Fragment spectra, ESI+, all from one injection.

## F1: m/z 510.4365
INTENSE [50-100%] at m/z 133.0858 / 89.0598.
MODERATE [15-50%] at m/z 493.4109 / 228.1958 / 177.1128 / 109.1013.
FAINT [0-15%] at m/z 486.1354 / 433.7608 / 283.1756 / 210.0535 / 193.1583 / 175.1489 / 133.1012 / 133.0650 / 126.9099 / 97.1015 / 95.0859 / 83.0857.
Ion formula C27H60NO7+; adduct and structure open. Confidence 1.00. Eluted at 696 s.
Peak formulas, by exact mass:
- 83.0857 C6H11+
- 95.0859 C7H11+
- 97.1015 C7H13+
- 109.1013 C8H13+
- 133.0650 C9H9O+
- 133.1012 C10H13+
- 175.1489 C13H19+
- 193.1583 C13H21O+
- 228.1958 C13H26NO2+
- 283.1756 C12H27O7+
- 493.4109 C27H57O7+ (NH3 lost)

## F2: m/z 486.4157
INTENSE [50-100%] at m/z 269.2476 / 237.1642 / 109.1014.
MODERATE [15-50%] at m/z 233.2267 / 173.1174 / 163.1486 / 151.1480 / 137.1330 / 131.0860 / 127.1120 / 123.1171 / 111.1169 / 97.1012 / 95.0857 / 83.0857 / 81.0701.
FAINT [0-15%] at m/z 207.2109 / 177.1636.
Ion formula probably C28H56NO5+. Confidence 0.59. Eluted at 696 s.
Peak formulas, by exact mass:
- 81.0701 C6H9+
- 83.0857 C6H11+
- 95.0857 C7H11+
- 97.1012 C7H13+
- 109.1014 C8H13+
- 111.1169 C8H15+
- 123.1171 C9H15+
- 127.1120 C8H15O+
- 131.0860 C10H11+
- 137.1330 C10H17+
- 151.1480 C11H19+
- 163.1486 C12H19+
- 173.1174 C9H17O3+
- 177.1636 C13H21+
- 207.2109 C15H27+
- 233.2267 C17H29+
- 237.1642 C18H21+
- 269.2476 C17H33O2+

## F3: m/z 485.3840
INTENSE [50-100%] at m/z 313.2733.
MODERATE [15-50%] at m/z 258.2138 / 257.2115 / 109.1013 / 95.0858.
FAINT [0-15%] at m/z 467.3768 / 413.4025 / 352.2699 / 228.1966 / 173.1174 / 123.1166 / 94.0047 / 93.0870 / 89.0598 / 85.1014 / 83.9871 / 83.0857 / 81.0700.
C28H53O6+; most likely C28H52O6 as [M+H]+. No structure assigned. Confidence 0.72. Eluted at 698 s.
Peak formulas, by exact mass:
- 81.0700 C6H9+
- 83.0857 C6H11+
- 85.1014 C6H13+
- 95.0858 C7H11+
- 109.1013 C8H13+
- 123.1166 C9H15+
- 257.2115 C15H29O3+
- 313.2733 C19H37O3+

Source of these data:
MS platform: Q-Exactive
Method: Q-Exactive LC-MS/MS
Run type: blank
Data set: DOM Scripps Pier - 02162016
Repository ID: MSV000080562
